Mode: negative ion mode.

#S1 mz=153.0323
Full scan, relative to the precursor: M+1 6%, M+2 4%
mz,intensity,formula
69.0747,7,
78.9590,100,O3P-
80.9650,13,
109.0407,27,
125.0007,86,C2H6O4P-
153.0318,29,C4H10O4P- precursor
Which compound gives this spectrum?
Likely formula C4H11O4P ([M-H]-, ion C4H10O4P-). Estimated probability 0.90. Eluted at 1.6 min. Energy setting: 30.
Possible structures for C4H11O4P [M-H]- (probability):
Diethyl hydrogen phosphate, CCOP(=O)(O)OCC: 0.19
none of these: 0.81

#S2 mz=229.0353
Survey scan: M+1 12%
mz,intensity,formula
65.9261,9,
66.9413,9,
72.9931,74,C2HO3-
81.0343,31,C5H5O-
97.0657,84,C6H9O-
111.0450,47,C6H7O2-
114.0558,16,
116.0713,13,
123.0452,100,C7H7O2-
141.0555,40,C7H9O3-
142.0327,39,
145.0981,19,
155.0354,11,C7H7O4-
167.0348,95,C8H7O4-
185.0449,76,C8H9O5-
186.0228,55,
229.0347,25,C9H9O7- precursor
Annotation?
Likely formula C9H10O7 ([M-H]-, ion C9H9O7-). Estimated probability 0.98. Eluted at 1.6 min. Energy setting: 30.

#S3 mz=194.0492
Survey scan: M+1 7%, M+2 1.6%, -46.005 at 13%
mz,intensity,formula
63.0142,1,
79.9573,11,
80.9649,4,HO3S-
83.0328,1,
86.0609,2,C4H8NO-
106.9809,5,C2H3O3S-
124.0070,2,C2H6NO3S-
128.0714,1,C6H10NO2-
130.0868,2,C6H12NO2-
194.0490,100,C6H12NO4S- precursor
What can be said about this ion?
Ion formula C6H12NO4S-; adduct and structure open. Estimated probability 1.00. Eluted at 1.6 min. Energy setting: 30.

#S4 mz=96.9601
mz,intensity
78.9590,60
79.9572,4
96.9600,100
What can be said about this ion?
Unassigned. Eluted at 1.7 min. Energy setting: 30.

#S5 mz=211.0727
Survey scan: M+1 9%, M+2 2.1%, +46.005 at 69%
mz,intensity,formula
149.0722,5,C8H9N2O-
167.0823,100,C8H11N2O2-
168.0853,4,
175.7926,4,
182.8848,5,
211.0721,82,C9H11N2O4- precursor
Best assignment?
Likely formula C9H12N2O4 ([M-H]-, ion C9H11N2O4-). Estimated probability 0.98. Eluted at 1.9 min. Energy setting: 30.

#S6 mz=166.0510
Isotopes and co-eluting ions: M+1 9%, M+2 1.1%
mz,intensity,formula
92.0504,100,C6H6N-
104.0504,22,C7H6N-
136.0402,4,C7H6NO2-
166.0511,6,C8H8NO3- precursor
Best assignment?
Likely formula C8H9NO3 ([M-H]-, ion C8H8NO3-). Estimated probability 0.98. Eluted at 2.0 min. Energy setting: 30.

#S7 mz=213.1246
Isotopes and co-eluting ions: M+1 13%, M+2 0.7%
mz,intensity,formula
75.0975,2,
96.0452,4,C5H6NO-
98.0608,4,C5H8NO-
114.0558,53,C5H8NO2-
169.1342,4,C9H17N2O-
213.1244,100,C10H17N2O3- precursor
What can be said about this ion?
Likely formula C10H18N2O3 ([M-H]-, ion C10H17N2O3-). Likely class: Carboxylic acids and derivatives. Estimated probability 1.00. Eluted at 2.5 min. Energy setting: 30.
Possible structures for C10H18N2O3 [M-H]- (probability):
Valylproline, CC(C)C(N)C(=O)N1CCCC1C(=O)O: 0.26
none of these: 0.74

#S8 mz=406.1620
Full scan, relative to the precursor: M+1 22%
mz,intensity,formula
68.0763,4,
68.0797,4,
147.0449,18,C9H7O2-
164.0715,100,C9H10NO2-
Best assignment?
Level 4: C19H25N3O7 | [M-H]-. Eluted at 2.6 min. Energy setting: 30.

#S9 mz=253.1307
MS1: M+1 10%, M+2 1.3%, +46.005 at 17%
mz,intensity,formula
94.0296,6,C5H4NO-
103.9202,6,
210.1246,100,C10H16N3O2-
211.1287,5,
253.1301,5,C11H17N4O3- precursor
Which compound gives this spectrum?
Likely formula C11H18N4O3 ([M-H]-, ion C11H17N4O3-). Estimated probability 0.97. Eluted at 2.9 min. Energy setting: 30.
Possible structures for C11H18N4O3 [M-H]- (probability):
NC(=O)CN1CCC(NC(=O)C2CCCN2)C1=O: 0.07
NC(=O)NCCCC1NC(=O)C2CCCN2C1=O (in silico): 0.03
none of these: 0.90

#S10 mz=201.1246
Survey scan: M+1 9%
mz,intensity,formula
53.0582,3,
86.0611,11,C4H8NO-
87.0450,6,C4H7O2-
88.0402,15,C3H6NO2-
88.9876,3,
100.9535,6,
115.9315,3,
116.9401,4,
116.9481,5,
130.0872,16,C6H12NO2-
144.9434,13,
157.1345,48,C8H17N2O-
157.9428,4,
158.0823,9,C7H12NO3-
166.1438,3,
172.9380,5,
201.1245,100,C9H17N2O3- precursor
What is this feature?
Likely formula C9H18N2O3 ([M-H]-, ion C9H17N2O3-). Estimated probability 0.98. Eluted at 3.0 min. Energy setting: 30.
Possible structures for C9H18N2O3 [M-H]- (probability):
Ala-Ile, CCC(C)C(NC(=O)C(C)N)C(=O)O: 0.16
Ala-Leu, CC(C)CC(NC(=O)C(C)N)C(=O)O: 0.13
none of these: 0.71

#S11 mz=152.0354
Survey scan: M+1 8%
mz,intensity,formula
56.9179,5,
98.1200,5,
108.0454,100,C6H6NO-
152.0352,30,C7H6NO3- precursor
Identity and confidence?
Likely formula C7H7NO3 ([M-H]-, ion C7H6NO3-). Estimated probability 0.97. Eluted at 3.0 min. Energy setting: 30.
Possible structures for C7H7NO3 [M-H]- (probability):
3-amino-5-hydroxybenzoic acid, Nc1cc(O)cc(C(=O)O)c1: 0.30
3-Hydroxyanthranilic acid, Nc1c(O)cccc1C(=O)O: 0.06
4-aminosalicylic acid, Nc1ccc(C(=O)O)c(O)c1: 0.05
none of these: 0.59

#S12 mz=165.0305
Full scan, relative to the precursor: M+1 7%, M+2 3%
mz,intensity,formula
121.0406,100,C6H5N2O-
165.0310,7,C7H5N2O3- precursor
Best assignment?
Likely formula C7H6N2O3 ([M-H]-, ion C7H5N2O3-). Estimated probability 0.99. Eluted at 4.0 min. Energy setting: 30.

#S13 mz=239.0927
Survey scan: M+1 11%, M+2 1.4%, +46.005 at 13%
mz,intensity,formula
121.0297,5,C7H5O2-
123.0451,52,C7H7O2-
135.0455,5,C8H7O2-
161.0607,9,C10H9O2-
165.0556,7,C9H9O3-
173.0605,8,C11H9O2-
176.0491,4,
191.0717,46,C11H11O3-
192.0759,5,
209.0819,100,C11H13O4-
221.0819,15,C12H13O4-
239.0922,85,C12H15O5- precursor
Best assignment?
Likely formula C12H16O5 ([M-H]-, ion C12H15O5-). Estimated probability 0.99. Eluted at 4.4 min. Energy setting: 30.

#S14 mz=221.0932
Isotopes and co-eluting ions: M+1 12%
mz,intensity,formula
73.0406,100,C2H5N2O-
147.0446,23,C9H7O2-
164.0713,27,C9H10NO2-
221.0926,70,C11H13N2O3- precursor
Annotation?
Ion formula C11H13N2O3-; adduct and structure open. Estimated probability 1.00. Eluted at 4.5 min. Energy setting: 30.

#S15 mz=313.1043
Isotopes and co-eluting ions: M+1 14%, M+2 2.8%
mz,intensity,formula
61.9882,4,
163.0881,3,C9H11N2O-
175.0877,4,C10H11N2O-
189.0662,4,C10H9N2O2-
206.0697,3,
207.0776,13,C10H11N2O3-
221.0936,3,C11H13N2O3-
237.0883,8,C11H13N2O4-
239.1038,7,C11H15N2O4-
251.1034,9,C12H15N2O4-
253.0789,3,
283.0932,69,C12H15N2O6-
313.1040,100,C13H17N2O7- precursor
What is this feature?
Likely formula C13H18N2O7 ([M-H]-, ion C13H17N2O7-). Estimated probability 0.94. Eluted at 4.6 min. Energy setting: 30.
Possible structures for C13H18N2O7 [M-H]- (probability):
COC1=C(NCC(=O)O)CC(=CO)C=C1NC(CO)C(=O)O: 0.20
none of these: 0.80

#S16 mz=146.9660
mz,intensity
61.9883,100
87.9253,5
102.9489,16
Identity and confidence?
Unknown. Eluted at 4.6 min. Energy setting: 30.

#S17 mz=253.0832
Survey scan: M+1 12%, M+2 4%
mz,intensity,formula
94.0296,100,C5H4NO-
114.0556,9,C5H8NO2-
209.0930,37,C10H13N2O3-
253.0820,7,C11H13N2O5- precursor
Identity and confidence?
Likely formula C11H14N2O5 ([M-H]-, ion C11H13N2O5-). Likely class: Carboxylic acids and derivatives. Estimated probability 0.95. Eluted at 4.7 min. Energy setting: 30.

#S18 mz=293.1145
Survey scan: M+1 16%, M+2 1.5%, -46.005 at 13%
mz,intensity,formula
73.0404,5,C2H5N2O-
91.0548,9,C7H7-
101.0717,8,C4H9N2O-
109.0405,6,C5H5N2O-
127.0510,69,C5H7N2O2-
128.0352,32,C5H6NO3-
145.0974,4,C6H13N2O2-
147.0451,18,C9H7O2-
155.9309,5,
164.0716,100,C9H10NO2-
205.1345,5,C12H17N2O-
275.0764,6,
275.1035,68,C14H15N2O4-
276.1078,6,
293.1145,52,C14H17N2O5- precursor
Identity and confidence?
Ion formula C14H17N2O5-; adduct and structure open. Estimated probability 1.00. Eluted at 4.7 min. Energy setting: 30.

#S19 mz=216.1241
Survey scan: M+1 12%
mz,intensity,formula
61.9882,4,
100.0763,3,C5H10NO-
116.0715,11,C5H10NO2-
124.8911,3,
144.0088,6,
154.0874,3,C8H12NO2-
154.1232,7,C9H16NO-
155.1075,14,C9H15O2-
159.9362,7,
170.1182,7,C9H16NO2-
187.9313,3,
188.8936,3,
198.0770,3,
198.1133,25,C10H16NO3-
216.1238,100,C10H18NO4- precursor
Which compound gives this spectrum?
Ion formula C10H18NO4-; adduct and structure open. Estimated probability 1.00. Eluted at 4.7 min. Energy setting: 30.

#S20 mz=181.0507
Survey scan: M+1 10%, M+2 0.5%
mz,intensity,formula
59.0138,14,C2H3O2-
119.0500,16,C8H7O-
121.0293,100,C7H5O2-
181.0500,9,C9H9O4- precursor
Best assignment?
Ion formula C9H9O4-; adduct and structure open. Estimated probability 1.00. Eluted at 4.7 min. Energy setting: 30.

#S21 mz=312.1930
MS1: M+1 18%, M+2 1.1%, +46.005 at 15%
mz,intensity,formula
61.9882,4,
137.0355,4,C6H5N2O2-
154.0620,100,C6H8N3O2-
212.1041,15,C9H14N3O3-
312.1929,36,C15H26N3O4- precursor
What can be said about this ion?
Likely formula C15H27N3O4 ([M-H]-, ion C15H26N3O4-). Estimated probability 0.87. Eluted at 4.7 min. Energy setting: 30.
Possible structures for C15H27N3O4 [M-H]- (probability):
CCCCCC(O)C(CCO)n1cnc(CC(N)C(=O)O)c1 (in silico): 0.23
none of these: 0.77

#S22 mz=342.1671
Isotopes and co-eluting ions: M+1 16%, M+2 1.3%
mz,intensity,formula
130.0873,10,C6H12NO2-
166.0873,7,C9H12NO2-
167.0823,5,C8H11N2O2-
183.1502,12,C10H19N2O-
211.0723,19,C9H11N2O4-
227.1400,100,C11H19N2O3-
228.1434,5,
342.1665,49,C15H24N3O6- precursor
What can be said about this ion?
Likely formula C15H25N3O6 ([M-H]-, ion C15H24N3O6-). Estimated probability 0.98. Eluted at 4.8 min. Energy setting: 30.
Possible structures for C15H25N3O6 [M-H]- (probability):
Asp-Pro-Ile, CCC(C)C(NC(=O)C1CCCN1C(=O)C(N)CC(=O)O)C(=O)O: 0.08
Asp-Pro-Leu, CC(C)CC(NC(=O)C1CCCN1C(=O)C(N)CC(=O)O)C(=O)O: 0.07
none of these: 0.85

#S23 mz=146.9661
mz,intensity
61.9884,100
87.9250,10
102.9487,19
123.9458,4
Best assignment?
No confident match or formula. Eluted at 4.8 min. Energy setting: 30.

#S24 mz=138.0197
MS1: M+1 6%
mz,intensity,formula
61.9587,17,
66.0349,19,C4H4N-
66.9066,17,
94.0297,100,C5H4NO-
What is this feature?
Likely formula C6H5NO3 ([M-H]-, ion C6H4NO3-). Estimated probability 0.98. Eluted at 4.8 min. Energy setting: 30.
Possible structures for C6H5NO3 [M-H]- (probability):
3-hydroxypicolinic acid, O=C(O)c1ncccc1O: 0.36
2-oxo-1H-pyridine-3-carboxylic acid, O=C(O)c1ccc[nH]c1=O: 0.03
6-hydroxynicotinate, O=C(O)c1ccc(=O)[nH]c1: 0.03
none of these: 0.58

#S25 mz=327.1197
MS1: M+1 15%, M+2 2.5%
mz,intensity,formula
74.0246,5,C2H4NO2-
163.0876,4,C9H11N2O-
207.0773,15,C10H11N2O3-
237.0881,4,C11H13N2O4-
239.1033,6,C11H15N2O4-
283.0934,100,C12H15N2O6-
284.0966,5,
327.1194,57,C14H19N2O7- precursor
Which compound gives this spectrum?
Likely formula C14H20N2O7 ([M-H]-, ion C14H19N2O7-). Likely class: Carboxylic acids and derivatives. Estimated probability 0.99. Eluted at 4.9 min. Energy setting: 30.
Possible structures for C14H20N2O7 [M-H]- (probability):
COC1=C(NC(C(=O)O)C(C)O)CC(CO)=CC1=NCC(=O)O: 0.23
none of these: 0.77

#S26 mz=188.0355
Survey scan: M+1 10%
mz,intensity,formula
141.8680,6,
144.0453,100,C9H6NO-
159.8784,5,
188.0351,6,C10H6NO3- precursor
What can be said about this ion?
Likely formula C10H7NO3 ([M-H]-, ion C10H6NO3-). Estimated probability 0.98. Eluted at 4.9 min. Energy setting: 30.
Possible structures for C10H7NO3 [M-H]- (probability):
Kynurenic acid, O=C(O)c1cc(=O)c2ccccc2[nH]1: 0.17
none of these: 0.83

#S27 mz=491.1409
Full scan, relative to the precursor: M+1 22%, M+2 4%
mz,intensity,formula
68.9033,12,
123.0453,6,C7H7O2-
167.0352,13,C8H7O4-
209.0452,30,C10H9O5-
221.0456,9,C11H9O5-
225.8495,4,
239.0564,14,C11H11O6-
251.0559,100,C12H11O6-
281.0666,70,C13H13O7-
311.0767,19,C14H15O8-
353.0885,8,C16H17O9-
371.0979,31,C16H19O10-
383.0956,4,
401.1076,4,C17H21O11-
491.1402,40,C20H27O14- precursor
Which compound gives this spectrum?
Ion formula C20H27O14-; adduct and structure open. Estimated probability 1.00. Eluted at 4.9 min. Energy setting: 30.

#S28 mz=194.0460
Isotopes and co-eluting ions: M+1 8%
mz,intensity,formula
108.0454,58,C6H6NO-
150.0559,8,C8H8NO2-
152.0352,100,C7H6NO3-
194.0460,43,C9H8NO4- precursor
Annotation?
Likely formula C9H9NO4 ([M-H]-, ion C9H8NO4-). Estimated probability 0.99. Eluted at 5.0 min. Energy setting: 30.
Possible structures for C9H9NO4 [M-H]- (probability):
4-acetamido-3-hydroxybenzoic acid, CC(=O)Nc1ccc(C(=O)O)cc1O: 0.10
3-Acetamido-4-hydroxybenzoic acid, CC(=O)Nc1cc(C(=O)O)ccc1O: 0.04
none of these: 0.86

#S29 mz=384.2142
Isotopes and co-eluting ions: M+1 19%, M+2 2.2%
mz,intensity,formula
137.0355,5,C6H5N2O2-
154.0620,75,C6H8N3O2-
171.1023,7,C9H15O3-
212.1038,16,C9H14N3O3-
384.2135,100,C18H30N3O6- precursor
What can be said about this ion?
Likely formula C18H31N3O6 ([M-H]-, ion C18H30N3O6-). Estimated probability 0.98. Eluted at 5.0 min. Energy setting: 30.

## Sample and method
Instrument: Thermo Scientific Q Exactive Plus
